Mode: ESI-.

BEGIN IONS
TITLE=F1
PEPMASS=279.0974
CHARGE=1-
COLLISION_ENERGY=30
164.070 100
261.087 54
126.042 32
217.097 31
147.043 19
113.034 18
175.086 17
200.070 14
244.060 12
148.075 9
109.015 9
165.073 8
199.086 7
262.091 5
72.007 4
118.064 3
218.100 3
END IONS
Asp-Phe, C13H16N2O5, [M-H]-, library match (level 2). SMILES NC(CC(=O)O)C(=O)NC(Cc1ccccc1)C(=O)O. Belongs to Organic acids and derivatives / Carboxylic acids and derivatives. Retention time: 498 s.
Peak formulas, by exact mass: 261.087 C13H13N2O4- (loss of H2O); 244.060 C13H10NO4- (loss of H2O + NH3); 217.097 C12H13N2O2- (loss of CH2O3); 200.070 C12H10NO2- (loss of CH5NO3); 199.086 C12H11N2O- (loss of CH4O4); 175.086 C10H11N2O-; 164.070 C9H10NO2-; 148.075 C9H10NO-; 147.043 C9H7O2-; 118.064 C8H8N-

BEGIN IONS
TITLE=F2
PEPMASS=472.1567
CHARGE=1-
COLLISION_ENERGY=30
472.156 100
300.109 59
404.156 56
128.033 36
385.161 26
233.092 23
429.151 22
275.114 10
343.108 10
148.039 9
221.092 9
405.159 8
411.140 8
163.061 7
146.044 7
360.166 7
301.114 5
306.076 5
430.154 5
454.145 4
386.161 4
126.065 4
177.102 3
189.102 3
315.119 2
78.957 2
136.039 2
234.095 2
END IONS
Ion C20H22N7O7-, likely [M-H]- of C20H23N7O7; structure open. Class: Carboxylic acids and derivatives. Retention time: 494 s.
Structure candidates for C20H23N7O7 [M-H]-, most likely first: 14% N=c1nc(O)c2c([nH]1)N=CC(CNc1ccc(C(=O)NC(CCC(=O)O)C(=O)O)cc1)N2CO; 7% CN1C(=O)c2nc(N)nc(=O)n2CC1CNc1ccc(C(=O)NC(CCC(=O)O)C(=O)O)cc1; 4% Nc1nc(O)c2c(n1)NC(CNc1ccc(C(=O)NC(CCC(=O)O)C(=O)O)cc1)CN2C=O; 75% not listed
Peak formulas, by exact mass: 472.156 precursor; 454.145 C20H20N7O6- (loss of H2O); 429.151 C19H21N6O6- (loss of HNCO); 411.140 C19H19N6O5- (loss of CH3NO2); 404.156 C18H22N5O6- (loss of C2N2O); 385.161 C18H21N6O4- (loss of C2HNO3); 360.166 C17H22N5O4-; 300.109 C14H14N5O3-; 275.114 C13H15N4O3-; 233.092 C12H13N2O3-; 221.092 C11H13N2O3-; 189.102 C11H13N2O-; 177.102 C10H13N2O-; 148.039 C8H6NO2-

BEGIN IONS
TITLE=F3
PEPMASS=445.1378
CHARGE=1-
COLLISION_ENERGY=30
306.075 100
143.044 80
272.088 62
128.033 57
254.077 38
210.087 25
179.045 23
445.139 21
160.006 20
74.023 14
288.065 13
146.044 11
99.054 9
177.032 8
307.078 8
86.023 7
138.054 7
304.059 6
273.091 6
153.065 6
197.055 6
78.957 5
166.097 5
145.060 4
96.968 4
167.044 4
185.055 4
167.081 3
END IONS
Ion C18H18FN8O5-; neutral C18H19FN8O5, RDBE 13; structure open. Retention time: 492 s.
Peak formulas, by exact mass: 445.139 precursor; 306.075 C13H11FN4O4-•; 288.065 C13H9FN4O3-•; 272.088 C11H10N7O2-; 210.087 C9H12N3O3-; 197.055 C8H9N2O4-; 179.045 C8H7N2O3-; 166.097 C8H12N3O-; 138.054 C7H8NO2-

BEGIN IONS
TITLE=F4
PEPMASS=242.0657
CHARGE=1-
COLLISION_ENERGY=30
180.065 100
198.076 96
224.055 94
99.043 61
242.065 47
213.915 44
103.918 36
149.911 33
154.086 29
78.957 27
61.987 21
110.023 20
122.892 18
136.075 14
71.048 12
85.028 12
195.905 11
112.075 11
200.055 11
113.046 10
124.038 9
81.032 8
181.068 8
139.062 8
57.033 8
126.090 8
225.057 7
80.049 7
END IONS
The ion is C10H12NO6-. Retention time: 510 s.
Peak formulas, by exact mass: 242.065 precursor; 224.055 C10H10NO5- (loss of H2O); 200.055 C8H10NO5- (loss of C2H2O); 198.076 C9H12NO4- (loss of CO2); 180.065 C9H10NO3- (loss of CH2O3); 154.086 C8H12NO2- (loss of C2O4); 136.075 C8H10NO-; 112.075 C6H10NO-

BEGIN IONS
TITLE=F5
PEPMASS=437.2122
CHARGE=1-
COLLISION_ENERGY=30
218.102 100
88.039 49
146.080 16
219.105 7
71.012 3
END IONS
The ion is C18H33N2O10-. Class: Organooxygen compounds. Retention time: 493 s.
Peak formulas, by exact mass: 218.102 C9H16NO5-; 146.080 C6H12NO3-

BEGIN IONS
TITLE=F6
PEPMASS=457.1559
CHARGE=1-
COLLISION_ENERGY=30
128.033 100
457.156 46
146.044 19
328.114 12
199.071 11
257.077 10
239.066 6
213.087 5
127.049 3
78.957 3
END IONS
Ion C18H25N4O10-, likely [M-H]- of C18H26N4O10; structure open. Class: Polypeptides. Retention time: 487 s.
Structure candidates for C18H26N4O10 [M-H]-, most likely first: 20% CC(NC(=O)C1CCC(=O)N1)C(=O)NC(CCC(=O)O)C(=O)NC(CCC(=O)O)C(=O)O (in silico); 80% not listed
Peak formulas, by exact mass: 457.156 precursor; 328.114 C13H18N3O7-; 257.077 C10H13N2O6-; 239.066 C10H11N2O5-; 213.087 C9H13N2O4-; 199.071 C8H11N2O4-; 146.044 C5H8NO4-

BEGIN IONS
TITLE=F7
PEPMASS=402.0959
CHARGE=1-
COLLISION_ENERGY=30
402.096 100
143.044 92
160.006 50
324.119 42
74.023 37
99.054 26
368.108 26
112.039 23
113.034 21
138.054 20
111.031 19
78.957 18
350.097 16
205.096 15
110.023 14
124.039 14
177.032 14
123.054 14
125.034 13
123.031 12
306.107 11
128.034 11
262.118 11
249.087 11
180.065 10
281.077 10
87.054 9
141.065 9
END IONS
Ion C15H20N3O8S-, likely [M-H]- of C15H21N3O8S; structure open. Class: Carboxylic acids and derivatives. Retention time: 491 s.
Peak formulas, by exact mass: 402.096 precursor; 368.108 C15H18N3O8- (loss of H2S); 350.097 C15H16N3O7- (loss of H4OS); 324.119 C14H18N3O6- (loss of CH2O2S); 306.107 C14H16N3O5- (loss of CH4O3S); 262.118 C13H16N3O3-; 249.087 C12H13N2O4-; 205.096 C11H13N2O2-; 180.065 C9H10NO3-; 160.006 C5H6NO3S-; 143.044 C5H7N2O3-; 141.065 C6H9N2O2-; 138.054 C7H8NO2-; 128.034 C5H6NO3-; 125.034 C5H5N2O2-; 112.039 C5H6NO2-; 110.023 C5H4NO2-

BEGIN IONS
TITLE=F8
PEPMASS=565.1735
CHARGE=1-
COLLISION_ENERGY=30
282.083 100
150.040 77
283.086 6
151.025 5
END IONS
The ion is C20H25N10O10-. Retention time: 486 s.

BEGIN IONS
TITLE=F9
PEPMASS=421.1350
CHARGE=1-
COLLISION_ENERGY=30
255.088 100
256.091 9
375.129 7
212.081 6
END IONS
The ion is C18H21N4O8-. Class: Pteridines and derivatives. Retention time: 506 s.
Peak formulas, by exact mass: 375.129 C17H19N4O6- (loss of CH2O2); 255.088 C13H11N4O2-; 212.081 C12H10N3O-

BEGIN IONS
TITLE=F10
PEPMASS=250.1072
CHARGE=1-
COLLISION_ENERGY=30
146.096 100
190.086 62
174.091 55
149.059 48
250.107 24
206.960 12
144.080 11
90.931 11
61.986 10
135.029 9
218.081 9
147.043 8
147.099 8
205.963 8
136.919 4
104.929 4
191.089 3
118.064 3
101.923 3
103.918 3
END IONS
The ion is C13H16NO4-. Class: Carboxylic acids and derivatives. Retention time: 509 s.
Peak formulas, by exact mass: 250.107 precursor; 218.081 C12H12NO3- (loss of CH4O); 190.086 C11H12NO2- (loss of C2H4O2); 174.091 C11H12NO- (loss of C2H4O3); 149.059 C9H9O2-; 146.096 C10H12N-

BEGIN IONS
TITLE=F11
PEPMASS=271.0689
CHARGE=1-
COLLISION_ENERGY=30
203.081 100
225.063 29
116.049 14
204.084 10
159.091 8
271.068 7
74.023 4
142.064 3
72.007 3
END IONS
The ion is C12H12N2NaO4-. Class: Indoles and derivatives. This ion alone may not settle the call. Retention time: 499 s.
Peak formulas, by exact mass: 271.068 precursor; 225.063 C11H10N2NaO2- (loss of CH2O2); 203.081 C11H11N2O2- (loss of CHNaO2); 159.091 C10H11N2-

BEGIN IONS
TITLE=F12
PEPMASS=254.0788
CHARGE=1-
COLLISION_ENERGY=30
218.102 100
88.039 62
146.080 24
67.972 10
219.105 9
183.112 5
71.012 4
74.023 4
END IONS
pantothenic acid, CC(C)(CO)C(O)C(=O)NCCC(=O)O; C9H17NO5, [M+Cl]-. No standard was run. Class: Organooxygen compounds. This ion alone may not settle the call. Retention time: 494 s.
Peak formulas, by exact mass: 218.102 C9H16NO5- (loss of HCl); 146.080 C6H12NO3-

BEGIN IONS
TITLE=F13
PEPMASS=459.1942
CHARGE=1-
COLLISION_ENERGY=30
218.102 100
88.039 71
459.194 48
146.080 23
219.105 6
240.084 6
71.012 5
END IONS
The ion is C18H32N2NaO10-. This ion alone may not settle the call. Retention time: 495 s.
Peak formulas, by exact mass: 459.194 precursor; 240.084 C9H15NNaO5-; 218.102 C9H16NO5-; 146.080 C6H12NO3-

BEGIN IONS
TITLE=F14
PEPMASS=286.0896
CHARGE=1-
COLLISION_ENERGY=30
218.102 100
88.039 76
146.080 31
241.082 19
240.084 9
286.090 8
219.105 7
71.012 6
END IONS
The ion is C10H17NNaO7-. Class: Organooxygen compounds. This ion alone may not settle the call. Retention time: 494 s.
Peak formulas, by exact mass: 286.090 precursor; 240.084 C9H15NNaO5- (loss of CH2O2); 218.102 C9H16NO5- (loss of CHNaO2); 146.080 C6H12NO3-

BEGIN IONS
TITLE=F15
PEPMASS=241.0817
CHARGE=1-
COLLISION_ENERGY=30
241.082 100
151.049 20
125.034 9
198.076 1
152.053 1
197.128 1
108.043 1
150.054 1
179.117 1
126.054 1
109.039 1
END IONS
The ion is C10H13N2O5-. Class: Pyrimidine nucleosides. This ion alone may not settle the call. Retention time: 488 s.
Peak formulas, by exact mass: 241.082 precursor; 198.076 C9H12NO4- (loss of HNCO); 151.049 C7H7N2O2- (loss of C3H6O3); 150.054 C8H8NO2- (loss of C2H5NO3)

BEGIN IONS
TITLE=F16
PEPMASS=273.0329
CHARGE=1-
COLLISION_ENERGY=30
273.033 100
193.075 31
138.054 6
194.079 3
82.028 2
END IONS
Ensulizole, O=S(=O)(O)c1ccc2nc(-c3ccccc3)[nH]c2c1; C13H10N2O3S, [M-H]-. No standard was run. Class: Benzimidazoles. Retention time: 502 s.
Structure candidates for C13H10N2O3S [M-H]-, most likely first: 90% Ensulizole, O=S(=O)(O)c1ccc2nc(-c3ccccc3)[nH]c2c1; 10% not listed
Peak formulas, by exact mass: 273.033 precursor; 193.075 C13H9N2- (loss of SO3)

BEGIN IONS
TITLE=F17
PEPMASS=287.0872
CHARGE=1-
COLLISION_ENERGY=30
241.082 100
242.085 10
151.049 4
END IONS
The ion is C11H15N2O7-. Class: Pyrimidine nucleosides. Retention time: 488 s.
Peak formulas, by exact mass: 241.082 C10H13N2O5- (loss of CH2O2)

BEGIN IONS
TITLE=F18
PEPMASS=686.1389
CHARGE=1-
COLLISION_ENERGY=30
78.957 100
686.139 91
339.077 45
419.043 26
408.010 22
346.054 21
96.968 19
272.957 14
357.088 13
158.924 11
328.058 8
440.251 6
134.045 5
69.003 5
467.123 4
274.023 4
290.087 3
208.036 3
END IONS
C21H35N7O13P2S, seen as [M-H]-. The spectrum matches 3'-Dephosphocoenzyme A, CC(C)(COP(=O)(O)OP(=O)(O)OCC1OC(n2cnc3c(N)ncnc32)C(O)C1O)C(O)C(=O)NCCC(=O)NCCS (MSI level 2). Class: Purine nucleotides. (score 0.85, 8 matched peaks). Retention time: 493 s.

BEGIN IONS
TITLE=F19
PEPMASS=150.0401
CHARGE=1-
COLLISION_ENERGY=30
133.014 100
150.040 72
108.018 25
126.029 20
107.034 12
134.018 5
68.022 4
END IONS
The ion is C4H8NO5-. May be an in-source fragment. Retention time: 487 s.
Peak formulas, by exact mass: 150.040 precursor; 133.014 C4H5O5- (loss of NH3); 107.034 C3H7O4- (loss of HNCO)

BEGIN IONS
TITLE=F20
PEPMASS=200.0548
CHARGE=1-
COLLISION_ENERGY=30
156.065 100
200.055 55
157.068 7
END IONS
The ion is C8H10NO5-. May be an in-source fragment. Retention time: 489 s.
Peak formulas, by exact mass: 200.055 precursor; 156.065 C7H10NO3- (loss of CO2)

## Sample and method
Sample origin: Homo sapiens
Sample metadata: time: 72 h pyruvate deprivation; method: negative mode, HSS T3 reversed phase; strain: RKO; genotype: SIRT3 knockdown (shSIRT3); treatment: nicotinamide 10 mM for 6 h, then pyruvate deprivation; material: colorectal cancer cells
Study: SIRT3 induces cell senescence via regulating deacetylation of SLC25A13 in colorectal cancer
